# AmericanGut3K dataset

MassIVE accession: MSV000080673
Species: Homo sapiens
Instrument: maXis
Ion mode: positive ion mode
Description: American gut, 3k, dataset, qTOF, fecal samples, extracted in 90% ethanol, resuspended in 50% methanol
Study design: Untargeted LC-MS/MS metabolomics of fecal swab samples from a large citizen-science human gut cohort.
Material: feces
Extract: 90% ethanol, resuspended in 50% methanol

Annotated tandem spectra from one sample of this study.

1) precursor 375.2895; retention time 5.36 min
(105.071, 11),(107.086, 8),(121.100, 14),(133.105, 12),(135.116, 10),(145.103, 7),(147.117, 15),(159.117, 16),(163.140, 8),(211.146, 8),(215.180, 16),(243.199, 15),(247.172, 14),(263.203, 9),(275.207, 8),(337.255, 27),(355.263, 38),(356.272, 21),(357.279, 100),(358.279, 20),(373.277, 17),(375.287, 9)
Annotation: The ion is C24H39O3+. Likely class: Steroids and steroid derivatives.
Peak assignments: 105.071 C8H9+; 107.086 C8H11+; 121.100 C9H13+; 147.117 C11H15+; 159.117 C12H15+; 215.180 C16H23+; 356.272 C24H36O2+•; 357.279 C24H37O2+; 375.287 precursor

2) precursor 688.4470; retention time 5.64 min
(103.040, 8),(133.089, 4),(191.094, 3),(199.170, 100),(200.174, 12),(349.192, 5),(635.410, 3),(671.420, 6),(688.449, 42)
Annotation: Likely formula C32H62O14 ([M+NH4]+, ion C32H66NO14+). Likely class: Carboxylic acids and derivatives.
Possible structures for C32H62O14 [M+NH4]+ (probability): CCCCCCCCCC(=O)OCCOCCOCCOCCOCCOCCOCCOCCOCCOCCOCC(=O)O (0.50); CCCCCCCCCC(=O)OCCOC(=O)COCCOCCOCCOCCOCCOCCOCCOCCOCCO (in silico) (0.05); other (0.45)
Peak assignments: 103.040 C4H7O3+; 199.170 C12H23O2+; 671.420 C32H63O14+; 688.449 precursor

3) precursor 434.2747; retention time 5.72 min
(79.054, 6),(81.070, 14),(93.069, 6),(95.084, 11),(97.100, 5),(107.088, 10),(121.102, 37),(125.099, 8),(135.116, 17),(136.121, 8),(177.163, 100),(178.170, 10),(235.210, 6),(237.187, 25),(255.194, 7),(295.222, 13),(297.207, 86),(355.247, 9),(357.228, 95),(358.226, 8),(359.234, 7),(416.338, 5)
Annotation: Likely formula C21H36O8 ([M+NH4]+, ion C21H40NO8+).
Possible structures for C21H36O8 [M+NH4]+ (probability): [7-acetyloxy-4,4-bis(3-acetyloxypropyl)heptyl] acetate, CC(=O)OCCCC(CCCOC(C)=O)(CCCOC(C)=O)CCCOC(C)=O (0.08); [(2S,3S,4R)-2,3,4-triacetyloxytridecyl] acetate, CCCCCCCCCC(OC(C)=O)C(OC(C)=O)C(COC(C)=O)OC(C)=O (0.05); other (0.87)
Peak assignments: 79.054 C6H7+; 81.070 C6H9+; 93.069 C7H9+; 121.102 C9H13+; 135.116 C10H15+; 177.163 C13H21+; 297.207 C17H29O4+; 357.228 C19H33O6+

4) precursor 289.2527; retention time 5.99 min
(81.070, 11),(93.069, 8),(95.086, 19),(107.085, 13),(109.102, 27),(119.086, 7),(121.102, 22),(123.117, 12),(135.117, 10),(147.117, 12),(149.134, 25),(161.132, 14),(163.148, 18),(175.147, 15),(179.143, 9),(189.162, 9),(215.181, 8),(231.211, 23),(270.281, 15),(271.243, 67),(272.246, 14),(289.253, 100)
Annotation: The ion is C20H33O+. Likely class: Prenol lipids.
Peak assignments: 81.070 C6H9+; 93.069 C7H9+; 95.086 C7H11+; 107.085 C8H11+; 109.102 C8H13+; 119.086 C9H11+; 123.117 C9H15+; 135.117 C10H15+; 147.117 C11H15+; 161.132 C12H17+; 163.148 C12H19+; 179.143 C12H19O+; 231.211 C17H27+; 271.243 C20H31+; 289.253 precursor

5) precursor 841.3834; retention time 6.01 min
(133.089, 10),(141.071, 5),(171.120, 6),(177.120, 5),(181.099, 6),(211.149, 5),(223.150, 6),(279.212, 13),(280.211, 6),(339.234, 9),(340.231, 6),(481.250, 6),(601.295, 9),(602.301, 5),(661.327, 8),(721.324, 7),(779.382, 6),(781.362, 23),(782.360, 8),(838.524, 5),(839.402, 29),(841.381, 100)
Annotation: No confident match or formula.

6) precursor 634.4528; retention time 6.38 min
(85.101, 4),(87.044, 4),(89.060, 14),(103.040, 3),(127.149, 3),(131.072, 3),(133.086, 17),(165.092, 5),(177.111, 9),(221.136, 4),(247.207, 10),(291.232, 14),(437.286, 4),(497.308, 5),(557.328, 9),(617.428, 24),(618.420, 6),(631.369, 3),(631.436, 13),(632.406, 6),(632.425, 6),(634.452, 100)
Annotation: The ion is C33H64NO10+. Likely class: Phenol ethers.
Peak assignments: 85.101 C6H13+; 87.044 C4H7O2+; 89.060 C4H9O2+; 127.149 C9H19+; 165.092 C10H13O2+; 247.207 C17H27O+; 291.232 C19H31O2+; 617.428 C33H61O10+; 618.420 C32H60NO10+; 634.452 precursor

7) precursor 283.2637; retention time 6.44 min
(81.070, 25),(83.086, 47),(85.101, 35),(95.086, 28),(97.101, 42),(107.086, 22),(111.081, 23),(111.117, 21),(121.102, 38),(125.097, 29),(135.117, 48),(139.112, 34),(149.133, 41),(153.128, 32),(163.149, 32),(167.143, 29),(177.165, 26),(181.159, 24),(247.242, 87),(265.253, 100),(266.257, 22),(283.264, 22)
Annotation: The ion is C18H35O2+.
Peak assignments: 81.070 C6H9+; 83.086 C6H11+; 85.101 C6H13+; 95.086 C7H11+; 97.101 C7H13+; 107.086 C8H11+; 111.081 C7H11O+; 111.117 C8H15+; 121.102 C9H13+; 125.097 C8H13O+; 135.117 C10H15+; 139.112 C9H15O+; 149.133 C11H17+; 153.128 C10H17O+; 167.143 C11H19O+; 181.159 C12H21O+; 247.242 C18H31+; 265.253 C18H33O+; 283.264 precursor

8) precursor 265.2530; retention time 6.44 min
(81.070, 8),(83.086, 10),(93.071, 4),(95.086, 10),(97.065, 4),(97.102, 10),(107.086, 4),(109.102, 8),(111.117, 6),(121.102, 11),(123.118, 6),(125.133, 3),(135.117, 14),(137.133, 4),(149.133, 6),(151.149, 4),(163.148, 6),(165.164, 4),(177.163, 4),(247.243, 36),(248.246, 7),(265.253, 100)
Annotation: The ion is C18H33O+. Likely class: Fatty Acyls.
Peak assignments: 81.070 C6H9+; 83.086 C6H11+; 93.071 C7H9+; 95.086 C7H11+; 97.065 C6H9O+; 97.102 C7H13+; 107.086 C8H11+; 109.102 C8H13+; 111.117 C8H15+; 121.102 C9H13+; 123.118 C9H15+; 125.133 C9H17+; 135.117 C10H15+; 137.133 C10H17+; 149.133 C11H17+; 151.149 C11H19+; 163.148 C12H19+; 165.164 C12H21+; 247.243 C18H31+; 265.253 precursor

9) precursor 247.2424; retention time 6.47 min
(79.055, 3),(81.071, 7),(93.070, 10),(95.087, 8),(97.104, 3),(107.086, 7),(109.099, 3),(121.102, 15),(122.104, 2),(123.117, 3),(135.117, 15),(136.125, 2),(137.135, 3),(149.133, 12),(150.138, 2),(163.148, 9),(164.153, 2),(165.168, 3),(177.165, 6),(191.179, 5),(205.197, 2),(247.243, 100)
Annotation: The ion is C18H31+.
Peak assignments: 79.055 C6H7+; 93.070 C7H9+; 107.086 C8H11+; 121.102 C9H13+; 123.117 C9H15+; 135.117 C10H15+; 149.133 C11H17+; 163.148 C12H19+; 191.179 C14H23+; 247.243 precursor

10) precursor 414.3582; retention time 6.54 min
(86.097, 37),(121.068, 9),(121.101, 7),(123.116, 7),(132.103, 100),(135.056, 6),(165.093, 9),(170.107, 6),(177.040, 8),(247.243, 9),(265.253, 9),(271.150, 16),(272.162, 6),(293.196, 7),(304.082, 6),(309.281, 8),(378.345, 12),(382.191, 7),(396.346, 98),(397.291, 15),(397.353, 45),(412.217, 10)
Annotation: The ion is C24H48NO4+. Likely class: Carboxylic acids and derivatives.
Peak assignments: 86.097 C5H12N+; 121.101 C9H13+; 123.116 C9H15+; 132.103 C6H14NO2+; 265.253 C18H33O+; 396.346 C24H46NO3+

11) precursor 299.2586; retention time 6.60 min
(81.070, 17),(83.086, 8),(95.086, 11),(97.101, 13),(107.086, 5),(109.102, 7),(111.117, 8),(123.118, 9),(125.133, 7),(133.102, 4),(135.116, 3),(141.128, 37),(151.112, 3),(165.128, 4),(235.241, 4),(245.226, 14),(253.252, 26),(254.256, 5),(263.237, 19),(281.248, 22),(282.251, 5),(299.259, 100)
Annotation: The ion is C18H35O3+.
Peak assignments: 81.070 C6H9+; 83.086 C6H11+; 95.086 C7H11+; 97.101 C7H13+; 107.086 C8H11+; 109.102 C8H13+; 111.117 C8H15+; 123.118 C9H15+; 125.133 C9H17+; 135.116 C10H15+; 141.128 C9H17O+; 151.112 C10H15O+; 245.226 C18H29+; 253.252 C17H33O+; 263.237 C18H31O+; 281.248 C18H33O2+; 299.259 precursor

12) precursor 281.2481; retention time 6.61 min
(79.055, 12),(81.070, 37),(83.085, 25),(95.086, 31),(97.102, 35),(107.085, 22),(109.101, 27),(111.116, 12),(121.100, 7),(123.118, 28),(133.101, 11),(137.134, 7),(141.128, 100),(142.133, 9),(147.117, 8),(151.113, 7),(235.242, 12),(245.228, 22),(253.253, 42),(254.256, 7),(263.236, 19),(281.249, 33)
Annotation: The ion is C18H33O2+.
Peak assignments: 79.055 C6H7+; 81.070 C6H9+; 83.085 C6H11+; 95.086 C7H11+; 97.102 C7H13+; 107.085 C8H11+; 109.101 C8H13+; 123.118 C9H15+; 141.128 C9H17O+; 147.117 C11H15+; 151.113 C10H15O+; 235.242 C17H31+; 245.228 C18H29+; 253.253 C17H33O+; 281.249 precursor

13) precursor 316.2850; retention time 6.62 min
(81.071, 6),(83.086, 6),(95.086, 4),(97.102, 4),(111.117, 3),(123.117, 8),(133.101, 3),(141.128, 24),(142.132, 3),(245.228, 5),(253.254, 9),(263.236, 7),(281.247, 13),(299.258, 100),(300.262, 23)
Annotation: Likely formula C18H34O3 ([M+NH4]+, ion C18H38NO3+).
Possible structures for C18H34O3 [M+NH4]+ (probability): 10-Oxooctadecanoic acid, CCCCCCCCC(=O)CCCCCCCCC(=O)O (0.28); FA 18:1+1O, CCCCCCCCC1OC1CCCCCCCC(=O)O (0.05); other (0.67)
Peak assignments: 81.071 C6H9+; 83.086 C6H11+; 95.086 C7H11+; 97.102 C7H13+; 123.117 C9H15+; 141.128 C9H17O+; 253.254 C17H33O+; 281.247 C18H33O2+; 299.258 C18H35O3+

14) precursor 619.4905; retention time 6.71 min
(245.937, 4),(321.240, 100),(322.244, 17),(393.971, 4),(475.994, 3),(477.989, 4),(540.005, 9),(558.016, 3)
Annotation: The ion is C36H68NaO6+.
Peak assignments: 321.240 C18H34NaO3+

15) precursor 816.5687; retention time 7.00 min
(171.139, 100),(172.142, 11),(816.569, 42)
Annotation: Likely formula C40H78O15 ([M+NH4]+, ion C40H82NO15+).
Possible structures for C40H78O15 [M+NH4]+ (probability): CCCCCCCC(=O)OCCOCCOCCOCCOCCOCCOCCOCCOCCOCCOCCOCCOC(=O)CCCCCCC (0.43); CCCCCCCCCC(=O)OCCOCCOCCOCCOCCOCCOCCOCCOCCOCCOCCOCCOC(=O)CCCCC (0.12); CCCCC(CC)C(=O)OCCOCCOCCOCCOCCOCCOCCOCCOCCOCCOCCOCCOC(=O)C(CC)CCCC (0.11); CCCCCCCC(=O)OCCOCCOCCOCCOCCOCCOCCOCCOCCOCCOCCOCCOC(=O)C(CC)CCCC (0.09); other (0.25)
Peak assignments: 171.139 C10H19O2+; 816.569 precursor

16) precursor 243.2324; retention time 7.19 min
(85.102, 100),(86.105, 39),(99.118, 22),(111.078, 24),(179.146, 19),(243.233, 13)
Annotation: The ion is C15H31O2+.
Possible structures for C15H30O2 [M+H]+ (probability): [(2R,4R,6R,8R)-2,4,6,8-tetramethyldecyl] formate, CCC(C)CC(C)CC(C)CC(C)COC=O (0.12); Methyl 2,4,8-trimethylundecanoate, CCCC(C)CCCC(C)CC(C)C(=O)OC (0.06); 2,6,10-Trimethyldodecanoic acid, CCC(C)CCCC(C)CCCC(C)C(=O)O (0.04); other (0.78)
Peak assignments: 85.102 C6H13+; 99.118 C7H15+; 243.233 precursor

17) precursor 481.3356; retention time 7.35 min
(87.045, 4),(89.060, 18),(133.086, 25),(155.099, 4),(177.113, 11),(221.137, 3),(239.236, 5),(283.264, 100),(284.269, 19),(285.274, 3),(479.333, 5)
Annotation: Unassigned.

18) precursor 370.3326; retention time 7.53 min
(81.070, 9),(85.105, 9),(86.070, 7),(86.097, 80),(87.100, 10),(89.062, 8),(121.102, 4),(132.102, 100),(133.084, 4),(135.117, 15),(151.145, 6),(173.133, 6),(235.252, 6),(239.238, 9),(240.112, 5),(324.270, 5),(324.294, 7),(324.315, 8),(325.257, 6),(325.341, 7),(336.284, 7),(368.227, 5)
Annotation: The ion is C22H44NO3+.
Peak assignments: 81.070 C6H9+; 86.097 C5H12N+; 121.102 C9H13+; 132.102 C6H14NO2+; 135.117 C10H15+; 173.133 C13H17+; 239.238 C16H31O+

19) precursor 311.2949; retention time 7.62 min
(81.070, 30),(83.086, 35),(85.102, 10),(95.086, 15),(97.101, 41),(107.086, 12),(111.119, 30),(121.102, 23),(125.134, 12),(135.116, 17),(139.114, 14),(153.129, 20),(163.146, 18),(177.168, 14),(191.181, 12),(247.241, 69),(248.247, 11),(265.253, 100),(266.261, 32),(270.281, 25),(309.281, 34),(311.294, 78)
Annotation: Likely formula C20H38O2 ([M+H]+, ion C20H39O2+).
Peak assignments: 81.070 C6H9+; 83.086 C6H11+; 85.102 C6H13+; 95.086 C7H11+; 97.101 C7H13+; 107.086 C8H11+; 121.102 C9H13+; 135.116 C10H15+; 247.241 C18H31+; 265.253 C18H33O+; 311.294 precursor

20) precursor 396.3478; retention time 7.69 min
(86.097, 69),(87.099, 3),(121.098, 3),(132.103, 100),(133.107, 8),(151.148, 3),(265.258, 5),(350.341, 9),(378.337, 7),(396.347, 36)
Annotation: [M+H]+ of FA 18:1 amide of leucine, C24H45NO3; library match, given at the level the spectrum supports. The chain is known only by its carbons and double bonds. Compound class: N-acyl amide.
Peak assignments: 86.097 C5H12N+; 132.103 C6H14NO2+; 151.148 C11H19+; 350.341 C23H44NO+; 396.347 precursor

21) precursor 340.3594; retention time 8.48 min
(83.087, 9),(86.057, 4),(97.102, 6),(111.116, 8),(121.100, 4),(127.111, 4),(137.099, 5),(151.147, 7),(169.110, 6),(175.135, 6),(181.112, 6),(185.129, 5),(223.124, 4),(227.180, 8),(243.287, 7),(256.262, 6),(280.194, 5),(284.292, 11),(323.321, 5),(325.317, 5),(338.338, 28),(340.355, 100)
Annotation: No annotation.

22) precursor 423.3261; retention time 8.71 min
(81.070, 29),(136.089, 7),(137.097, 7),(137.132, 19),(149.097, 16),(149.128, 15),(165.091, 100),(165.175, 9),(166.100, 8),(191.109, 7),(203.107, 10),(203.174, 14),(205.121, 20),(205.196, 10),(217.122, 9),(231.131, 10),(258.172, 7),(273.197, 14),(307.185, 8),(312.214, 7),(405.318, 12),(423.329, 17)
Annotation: The ion is C29H43O2+. Likely class: Prenol lipids.
Possible structures (probability): CC(C)=CCCC(C)=CC=CC(C)=CCCC1(C)CCc2c(C)c(O)c(C)c(C)c2O1 as [M+H]+ (0.09); Vatiquinone, CC(C)=CCCC(C)=CCCC(C)=CCCC(C)(O)CCC1=C(C)C(=O)C(C)=C(C)C1=O as [M+H-H2O]+ (0.08); other (0.83)
Peak assignments: 81.070 C6H9+; 137.097 C9H13O+; 137.132 C10H17+; 149.097 C10H13O+; 165.091 C10H13O2+; 203.107 C13H15O2+; 205.196 C15H25+; 217.122 C14H17O2+; 423.329 precursor

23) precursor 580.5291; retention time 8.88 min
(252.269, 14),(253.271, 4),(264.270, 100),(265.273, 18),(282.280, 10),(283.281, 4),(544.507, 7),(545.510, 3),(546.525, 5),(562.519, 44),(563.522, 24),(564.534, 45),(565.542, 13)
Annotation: Likely formula C36H69NO4 ([M+H]+, ion C36H70NO4+). Likely class: Sphingolipids.
Peak assignments: 252.269 C17H34N+; 264.270 C18H34N+; 282.280 C18H36NO+; 562.519 C36H68NO3+

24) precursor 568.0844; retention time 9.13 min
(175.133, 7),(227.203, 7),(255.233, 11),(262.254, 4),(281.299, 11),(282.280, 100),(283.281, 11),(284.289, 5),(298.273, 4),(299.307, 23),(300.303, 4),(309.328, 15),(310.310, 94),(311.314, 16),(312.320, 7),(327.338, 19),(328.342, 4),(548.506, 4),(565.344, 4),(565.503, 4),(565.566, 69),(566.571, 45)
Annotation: Unknown.

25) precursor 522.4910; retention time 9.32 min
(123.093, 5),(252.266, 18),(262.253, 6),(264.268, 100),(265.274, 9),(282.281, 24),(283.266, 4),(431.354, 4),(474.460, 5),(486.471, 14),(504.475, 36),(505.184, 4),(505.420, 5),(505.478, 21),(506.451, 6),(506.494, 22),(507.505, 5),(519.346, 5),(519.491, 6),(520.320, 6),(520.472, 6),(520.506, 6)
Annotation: Cer 18:1;O2/15:1, C33H63NO3, [M+H]+; ceramide by its class-specific fragments. Double-bond positions are not determined.
Peak assignments: 262.253 C18H32N+; 264.268 C18H34N+
